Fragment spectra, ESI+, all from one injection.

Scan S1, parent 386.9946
strong (>30%): 303.9568 [C9H6NO7S2+] 327.0278 [C12H11N2O7S+] 343.0045 [C12H11N2O6S2+] 386.9948 [C13H11N2O8S2+ (precursor)]
medium (5-30%): 285.9641 287.9800 [C9H6NO8S+] 298.9954 [C10H7N2O7S+] 301.0120 [C10H9N2O7S+] 301.9418 311.9607 313.9769 317.9364 324.9936 [C12H9N2O5S2+]
weak (<5%): 309.0155
Best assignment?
Formula C13H10N2O8S2 ([M+H]+), rings plus double bonds: 10. No structure assigned. tR 3.8 min.

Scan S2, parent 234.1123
strong (>30%): 143.0853 [C11H11+] 153.0697 [C12H9+] 171.0802 [C12H11O+] 199.0752 [C13H11O2+]
medium (5-30%): 128.0619 129.0697 [C10H9+] 157.0647 [C11H9O+] 181.0646 [C13H9O+] 217.0859 [C13H13O3+]
weak (<5%): 155.0856 [C12H11+]
What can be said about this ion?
Composition C13H16NO3+; not identified further. (p = 0.99). tR 3.8 min.

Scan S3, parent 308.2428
strong (>30%): 99.0804 [C6H11O+] 115.0752 [C6H11O2+] 117.0909 [C6H13O2+] 157.1222 [C9H17O2+] 291.2162 [C15H31O5+]
medium (5-30%): 81.0699 [C6H9+] 97.0649 [C6H9O+] 101.0959 [C6H13O+] 175.1328 [C9H19O3+] 290.2469
weak (<5%): 79.0544 101.0597
What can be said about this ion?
Likely formula C15H30O5 ([M+NH4]+, ion C15H34NO5+). (p = 0.92). tR 3.6 min.

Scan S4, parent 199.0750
strong (>30%): 125.0024 153.0700 [C12H9+] 171.0805 [C12H11O+] 199.0749 [C13H11O2+ (precursor)]
medium (5-30%): 97.0073 100.0757 106.9918 128.0623 [C10H8+•] 129.0695 [C10H9+] 143.0854 [C11H11+] 157.0644 [C11H9O+] 158.0024 176.0135 181.0647 [C13H9O+]
Best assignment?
Composition C13H11O2+; not identified further. (p = 1.00). tR 3.8 min.

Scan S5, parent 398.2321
strong (>30%): 143.0854 [C11H11+] 163.0753 [C10H11O2+] 180.1017 [C10H14NO2+] 227.1429 [C16H19O+] 245.1532 [C16H21O2+]
medium (5-30%): 137.0596 [C8H9O2+] 145.0643 [C10H9O+] 145.1013 [C11H13+] 189.0913 [C12H13O2+] 209.1328 [C16H17+] 398.2304 [C24H32NO4+ (precursor)]
weak (<5%): 131.0856 [C10H11+] 363.1960 [C24H27O3+] 381.2050
Which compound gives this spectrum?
Composition C24H32NO4+; not identified further. (p = 0.99). tR 3.6 min.

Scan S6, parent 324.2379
strong (>30%): 115.0752 [C6H11O2+]
medium (5-30%): 97.0647 [C6H9O+] 117.0907 [C6H13O2+]
weak (<5%): 75.0443 87.0805 173.1174 [C9H17O3+] 175.1326
What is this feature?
Composition C15H34NO6+; not identified further. (p = 1.00). tR 2.8 min.

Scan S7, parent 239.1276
strong (>30%): 105.0334 [C7H5O+] 163.0752 [C10H11O2+]
Best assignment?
Likely formula C13H18O4 ([M+H]+, ion C13H19O4+). Likely class: Benzene and substituted derivatives. (p = 0.99). tR 3.6 min.
Ranked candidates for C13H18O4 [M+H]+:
  1-(2-hydroxypropoxy)propan-2-yl benzoate, CC(O)COCC(C)OC(=O)c1ccccc1: 0.12
  3-(3-hydroxypropoxy)propyl benzoate, O=C(OCCCOCCCO)c1ccccc1: 0.09
  2-(2-hydroxypropoxy)propyl benzoate, CC(O)COC(C)COC(=O)c1ccccc1: 0.08
  1-(1-hydroxypropan-2-yloxy)propan-2-yl benzoate, CC(CO)OCC(C)OC(=O)c1ccccc1: 0.05
  2-(1-hydroxypropan-2-yloxy)propyl benzoate, CC(CO)OC(C)COC(=O)c1ccccc1: 0.04
  not listed: 0.62

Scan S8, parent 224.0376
strong (>30%): 120.0443 [C7H6NO+] 178.0319 [C9H8NOS+] 206.0267 224.0375 [C10H10NO3S+ (precursor)]
medium (5-30%): 86.9898 [C3H3OS+] 113.9632 141.9583 159.9689
weak (<5%): 105.0004 [C3H5O2S+] 131.9736 155.9741 165.0540 200.9723
Which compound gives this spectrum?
C10H9NO3S, [M+H]+: Dihydroaeruginoic acid or an isomer (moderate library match). O=C(O)C1CSC(c2ccccc2O)=N1. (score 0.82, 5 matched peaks). tR 3.3 min.

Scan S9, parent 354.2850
strong (>30%): 87.0805 [C5H11O+] 145.1221 [C8H17O2+]
medium (5-30%): 117.0908 [C6H13O2+] 337.2587 [C17H37O6+]
weak (<5%): 187.7730 203.1649 278.8485
Best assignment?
Likely formula C17H36O6 ([M+NH4]+, ion C17H40NO6+). Likely class: Organooxygen compounds. (p = 0.98). tR 3.7 min.
Ranked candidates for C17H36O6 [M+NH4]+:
  CCOCC(C)OCC(C)OCC(C)OCC(C)OCC(C)O: 0.49
  CCOC(C)COC(C)COC(C)COC(C)COC(C)CO: 0.07
  not listed: 0.44

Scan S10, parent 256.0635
strong (>30%): 120.0442 [C7H6NO+] 178.0319 [C9H8NOS+] 206.0268 [C10H8NO2S+] 238.0529 [C11H12NO3S+]
medium (5-30%): 86.9899 [C3H3OS+] 119.0160 [C4H7O2S+] 224.0374 [C10H10NO3S+] 256.0634 [C11H14NO4S+ (precursor)]
weak (<5%): 105.0004 137.0056 150.0371 220.0428
Identity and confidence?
Likely formula C11H13NO4S ([M+H]+, ion C11H14NO4S+). (p = 0.98). tR 2.9 min.

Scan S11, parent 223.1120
strong (>30%): 149.0231 179.0854 [C14H11+] 181.1010 [C14H13+] 195.1167 [C15H15+] 205.1008 [C16H13+] 223.1120 [C16H15O+ (precursor)]
medium (5-30%): 107.0855 [C8H11+] 109.0649 [C7H9O+] 153.0697 [C12H9+] 163.1488 165.0691 [C13H9+] 166.0776 [C13H10+•] 167.0859 [C13H11+] 180.0928 [C14H12+•]
What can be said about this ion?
Composition C16H15O+; not identified further. (p = 1.00). tR 4.0 min.

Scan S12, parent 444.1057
strong (>30%): 137.0055 [C7H5OS+] 205.0429 [C10H9N2OS+] 208.0425 [C10H10NO2S+]
weak (<5%): 109.8612 128.0263 161.0714 190.0319 222.0591 250.9803 275.0310 275.7400 426.0989 439.3784
Which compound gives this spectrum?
Likely formula C21H21N3O4S2 ([M+H]+, ion C21H22N3O4S2+). (p = 0.96). tR 3.8 min.

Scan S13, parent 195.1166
strong (>30%): 195.1167 [C15H15+ (precursor)]
medium (5-30%): 153.0696 [C12H9+] 165.0697 [C13H9+] 167.0855 [C13H11+] 180.0931 [C14H12+•]
weak (<5%): 89.0598 130.9886 135.0435 136.0474 141.0695 [C11H9+] 155.0848 166.0775 [C13H10+•] 179.0849 193.1005
Identity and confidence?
Composition C15H15+; not identified further. (p = 1.00). tR 4.0 min.

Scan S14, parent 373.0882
strong (>30%): 121.0281 [C7H5O2+] 136.0423 [C4H10NO2S+] 146.0269 [C5H8NO2S+] 174.0547 [C10H8NO2+] 206.0808 [C11H12NO3+]
medium (5-30%): 88.0394 [C3H6NO2+] 107.0490 [C7H7O+] 112.0392 [C5H6NO2+] 118.0320 [C4H8NOS+] 134.0270 [C4H8NO2S+] 146.0602 [C9H8NO+] 176.0701 [C10H10NO2+] 206.0263 [C10H8NO2S+] 238.0523 [C11H12NO3S+]
What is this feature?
Likely formula C15H20N2O5S2 ([M+H]+, ion C15H21N2O5S2+). Likely class: Carboxylic acids and derivatives. (p = 0.90). tR 3.1 min.

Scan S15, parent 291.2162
strong (>30%): 81.0699 [C6H9+] 99.0803 [C6H11O+] 115.0753 [C6H11O2+] 157.1222 [C9H17O2+]
medium (5-30%): 79.0544 [C6H7+] 97.0647 [C6H9O+] 101.0959 [C6H13O+] 117.0910 [C6H13O2+] 175.1322 [C9H19O3+]
weak (<5%): 119.8510 169.0613
Which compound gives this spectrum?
Composition C15H31O5+; not identified further. (p = 0.99). tR 3.6 min.

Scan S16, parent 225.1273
strong (>30%): 207.1166 [C16H15+] 225.1273 [C16H17O+ (precursor)]
medium (5-30%): 129.0699 [C10H9+] 141.0697 [C11H9+] 155.0853 [C12H11+] 165.0699 [C13H9+] 169.1010 [C13H13+] 179.0853 [C14H11+] 181.1009 [C14H13+] 183.1165 [C14H15+] 197.0958 [C14H13O+] 197.1319 [C15H17+]
weak (<5%): 81.0701 [C6H9+] 178.0774
Which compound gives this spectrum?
Composition C16H17O+; not identified further. (p = 0.99). tR 4.0 min.

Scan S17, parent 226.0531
strong (>30%): 120.0443 [C7H6NO+] 178.0320 [C9H8NOS+] 208.0425 [C10H10NO2S+] 226.0532 [C10H12NO3S+ (precursor)]
medium (5-30%): 84.9597 143.9969 162.0073 190.0323 [C10H8NOS+]
weak (<5%): 89.0056 97.9915 102.9703 134.0128 180.0172 185.0239
Annotation?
Likely formula C10H11NO3S ([M+H]+, ion C10H12NO3S+). (p = 0.94). tR 3.6 min.
Ranked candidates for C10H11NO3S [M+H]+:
  OCC1N=C(c2ccccc2O)SC1O (in silico): 0.05
  Oc1ccccc1C1=NC(C(O)O)CS1 (in silico): 0.04
  OCC1(O)CSC(c2ccccc2O)=N1 (in silico): 0.03
  not listed: 0.88

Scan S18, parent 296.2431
strong (>30%): 87.0804 [C5H11O+] 145.1221 [C8H17O2+]
medium (5-30%): 117.0908 [C6H13O2+] 279.2161 [C14H31O5+]
weak (<5%): 183.1377 203.1644
Best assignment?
Likely formula C14H30O5 ([M+NH4]+, ion C14H34NO5+). Likely class: Organooxygen compounds. (p = 0.98). tR 3.3 min.
Ranked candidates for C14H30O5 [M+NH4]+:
  CCOCC(C)OCC(C)OCC(C)OCC(C)O: 0.42
  2-[2-[2-(2-ethoxypropoxy)propoxy]propoxy]propan-1-ol, CCOC(C)COC(C)COC(C)COC(C)CO: 0.04
  not listed: 0.54

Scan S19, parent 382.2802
strong (>30%): 115.0752 [C6H11O2+] 117.0908 [C6H13O2+]
medium (5-30%): 97.0647 [C6H9O+] 173.1170 [C9H17O3+] 175.1327 [C9H19O3+] 231.1589
weak (<5%): 87.0803 99.0807 101.0961 191.1271
What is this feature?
Likely formula C18H36O7 ([M+NH4]+, ion C18H40NO7+). Likely class: Organooxygen compounds. (p = 0.99). tR 3.2 min.
Ranked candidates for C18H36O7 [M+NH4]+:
  CC(O)COC(C)COC(C)COC(C)COC(C)COCC1CO1 (in silico): 0.07
  CC(O)COC(C)COCC(C)OCC(C)OCC1COC(C)(C)O1: 0.04
  CC(=O)COCC(C)OCC(C)OCC(C)OCC(C)OCC(C)O (in silico): 0.03
  not listed: 0.86

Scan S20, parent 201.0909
strong (>30%): 155.0853 [C12H11+]
medium (5-30%): 129.0695 [C10H9+] 141.0697 [C11H9+] 145.1010 [C11H13+] 165.0696 [C13H9+] 173.0961 [C12H13O+] 183.0802 [C13H11O+] 201.0907 [C13H13O2+ (precursor)]
weak (<5%): 91.0541 117.0696 131.9739 153.0696 [C12H9+]
Best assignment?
Composition C13H13O2+; not identified further. (p = 1.00). tR 3.8 min.

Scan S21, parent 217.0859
strong (>30%): 143.0854 [C11H11+] 153.0697 [C12H9+] 171.0803 [C12H11O+]
medium (5-30%): 128.0618 [C10H8+•] 129.0697 [C10H9+] 155.0855 [C12H11+] 157.0647 [C11H9O+] 181.0645 [C13H9O+] 199.0751 [C13H11O2+]
weak (<5%): 115.0541 [C9H7+] 133.0282 141.0699 152.0621 217.0859 [C13H13O3+ (precursor)]
What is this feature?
Composition C13H13O3+; not identified further. (p = 1.00). tR 3.8 min.

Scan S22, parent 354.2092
strong (>30%): 295.1956 [C17H29NOS+•] 354.2093 [C19H32NO3S+ (precursor)]
medium (5-30%): 210.0943 [C11H16NOS+] 266.1931 [C16H28NS+] 294.1880 [C17H28NOS+]
weak (<5%): 211.1023 224.1102 [C12H18NOS+] 266.1583 288.8911 295.1634 301.1739 322.1826 336.1622 336.1977 [C19H30NO2S+]
Best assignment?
Tentative composition C19H32NO3S+. (p = 0.86). tR 4.1 min.

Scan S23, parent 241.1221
strong (>30%): 181.1009 [C14H13+]
medium (5-30%): 141.0696 [C11H9+] 166.0775 [C13H10+•] 179.0853 [C14H11+] 195.1165 [C15H15+] 241.1220 [C16H17O2+ (precursor)]
weak (<5%): 153.0696 155.0853 165.0697 [C13H9+] 167.0853 180.0931 205.1010 223.1116
What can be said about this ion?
Composition C16H17O2+; not identified further. (p = 1.00). tR 4.0 min.

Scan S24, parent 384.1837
strong (>30%): 102.0549 [C4H8NO2+] 134.0269 [C4H8NO2S+] 193.0316 [C10H9O2S+] 211.0422 [C10H11O3S+] 283.0630 [C13H15O5S+] 338.1779 [C18H28NO3S+] 384.1837 [C19H30NO5S+ (precursor)]
medium (5-30%): 136.0425 [C4H10NO2S+] 153.0367 [C8H9OS+] 177.0544 [C10H9O3+] 179.0702 [C10H11O3+] 237.0578 [C12H13O3S+] 263.1097 [C15H19O2S+] 353.1417 [C18H25O5S+]
Annotation?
Tentative composition C19H30NO5S+. (p = 0.65). tR 3.9 min.

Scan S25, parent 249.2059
strong (>30%): 115.1116 [C7H15O+] 117.0906 [C6H13O2+] 173.1538 [C10H21O2+]
medium (5-30%): 97.1010 [C7H13+] 169.8905
weak (<5%): 83.0090 134.8513
What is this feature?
Likely formula C13H28O4 ([M+H]+, ion C13H29O4+). Likely class: Organooxygen compounds. (p = 0.98). tR 3.9 min.
Ranked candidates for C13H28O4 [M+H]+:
  Tri(propylene glycol) butyl ether, CCCCOCC(C)OCC(C)OCC(C)O: 0.30
  2-[2-(2-butoxypropoxy)propoxy]propan-1-ol, CCCCOC(C)COC(C)COC(C)CO: 0.08
  1-[1-(2-butoxypropoxy)propan-2-yloxy]propan-2-ol, CCCCOC(C)COCC(C)OCC(C)O: 0.04
  not listed: 0.58

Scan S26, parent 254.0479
strong (>30%): 120.0443 [C7H6NO+] 192.0475 [C10H10NOS+] 222.0219 [C10H8NO3S+] 236.0374 [C11H10NO3S+]
medium (5-30%): 176.0165 [C9H6NOS+] 177.0241 [C9H7NOS+•] 254.0480 [C11H12NO4S+ (precursor)]
weak (<5%): 159.0680 164.0524 [C9H10NS+] 194.0270 [C9H8NO2S+] 204.0110
What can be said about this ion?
Likely formula C11H11NO4S ([M+H]+, ion C11H12NO4S+). (p = 0.95). tR 3.7 min.

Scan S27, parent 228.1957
strong (>30%): 81.0699 [C6H9+] 83.0856 [C6H11+] 95.0855 [C7H11+] 109.1011 [C8H13+] 175.1479 [C13H19+]
medium (5-30%): 93.0698 [C7H9+] 97.1012 [C7H13+] 111.0803 [C7H11O+] 119.0853 [C9H11+] 133.1010 [C10H13+] 147.1168 [C11H15+] 151.1475 [C11H19+] 193.1583 [C13H21O+] 228.1964 [C13H26NO2+ (precursor)]
What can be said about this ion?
Composition C13H26NO2+; not identified further. Likely class: Fatty Acyls. (p = 1.00). tR 4.0 min.

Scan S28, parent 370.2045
strong (>30%): 134.0269 [C4H8NO2S+] 183.0473 [C9H11O2S+] 267.1408 [C15H23O2S+]
medium (5-30%): 88.0215 [C3H6NS+] 88.0393 [C3H6NO2+] 370.2016 [C19H32NO4S+ (precursor)]
weak (<5%): 155.0159 182.0394 197.0629 [C10H13O2S+]
Best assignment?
Likely formula C19H31NO4S ([M+H]+, ion C19H32NO4S+). Likely class: Carboxylic acids and derivatives. (p = 0.95). tR 3.9 min.

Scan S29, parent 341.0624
strong (>30%): 128.0527 [C6H10NS+] 146.0268 [C5H8NO2S+] 172.0425 [C7H10NO2S+] 206.0270 [C10H8NO2S+] 341.0620 [C14H17N2O4S2+ (precursor)]
medium (5-30%): 82.0650 [C5H8N+] 99.0439 [C5H7O2+] 100.0214 [C4H6NS+] 134.0268 [C4H8NO2S+] 196.0429 [C9H10NO2S+] 208.0418 [C10H10NO2S+]
weak (<5%): 94.0651 [C6H8N+] 136.0391 175.0631
Identity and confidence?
Likely formula C14H16N2O4S2 ([M+H]+, ion C14H17N2O4S2+). Likely class: Carboxylic acids and derivatives. (p = 0.99). tR 3.1 min.

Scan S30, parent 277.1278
strong (>30%): 157.0494 [C7H9O4+]
medium (5-30%): 105.0181 [C3H5O4+] 129.0180 [C5H5O4+] 133.0493 [C5H9O4+]
weak (<5%): 87.0075 111.0073 115.0388 [C5H7O3+] 139.0023 157.0145 185.0444 203.0911 [C9H15O5+]
Best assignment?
C12H20O7, seen as [M+H]+. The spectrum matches Triethyl citrate, CCOC(=O)CC(O)(CC(=O)OCC)C(=O)OCC (MSI level 2). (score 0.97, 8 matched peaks). tR 3.4 min.

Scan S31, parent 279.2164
strong (>30%): 87.0804 [C5H11O+]
medium (5-30%): 100.0215 145.1221 [C8H17O2+]
weak (<5%): 80.9480 117.0913 [C6H13O2+] 149.0233 180.0476 190.0330 219.0576 279.2155 [C14H31O5+ (precursor)]
Annotation?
Likely formula C14H30O5 ([M+H]+, ion C14H31O5+). Likely class: Organooxygen compounds. (p = 0.99). tR 3.3 min.
Ranked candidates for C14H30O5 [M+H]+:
  CCOCC(C)OCC(C)OCC(C)OCC(C)O: 0.36
  2-[2-[2-(2-ethoxypropoxy)propoxy]propoxy]propan-1-ol, CCOC(C)COC(C)COC(C)COC(C)CO: 0.21
  not listed: 0.43

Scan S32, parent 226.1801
strong (>30%): 81.0700 [C6H9+] 163.1481 [C12H19+] 180.1746 [C12H22N+] 208.0426 226.1801 [C13H24NO2+ (precursor)]
medium (5-30%): 83.0857 [C6H11+] 84.9597 95.0855 [C7H11+] 97.1012 [C7H13+] 107.0855 [C8H11+] 120.0444 121.1011 [C9H13+] 162.0073 178.0321
What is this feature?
Composition C13H24NO2+; not identified further. (p = 1.00). tR 3.7 min.
Ranked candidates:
  13-amino-13-oxotridecanoic acid, NC(=O)CCCCCCCCCCCC(=O)O as [M+H-H2O]+ (in silico): 0.09
  azacyclotetradecane-2,14-dione, O=C1CCCCCCCCCCCC(=O)N1 as [M+H]+: 0.03
  12-(methylamino)-12-oxododecanoic acid, CNC(=O)CCCCCCCCCCC(=O)O as [M+H-H2O]+: 0.03
  not listed: 0.85

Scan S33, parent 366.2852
strong (>30%): 99.0803 [C6H11O+] 115.0754 [C6H11O2+] 157.1222 [C9H17O2+]
medium (5-30%): 81.0701 [C6H9+] 97.0648 [C6H9O+] 101.0960 [C6H13O+] 117.0910 [C6H13O2+] 215.1648 349.2579 [C18H37O6+]
weak (<5%): 88.0364 163.8459 175.1323 [C9H19O3+] 329.7675
Identity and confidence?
Likely formula C18H36O6 ([M+NH4]+, ion C18H40NO6+). (p = 0.96). tR 4.1 min.
Ranked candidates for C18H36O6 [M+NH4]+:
  C=CCOCC(C)OCC(C)OCC(C)OCC(C)OCC(C)O: 0.17
  CC1COC(C)COC(C)COC(C)COC(C)COC(C)CO1: 0.11
  1,5,9,13,17,21-hexaoxacyclotetracosane, C1COCCCOCCCOCCCOCCCOCCCOC1: 0.07
  C=CCOC(C)COC(C)COC(C)COC(C)COC(C)CO: 0.04
  not listed: 0.61

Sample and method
Source: Pseudomonas
Instrument: Q Exactive
Fraction: 18
Study: Fractions Pseudomonas
MassIVE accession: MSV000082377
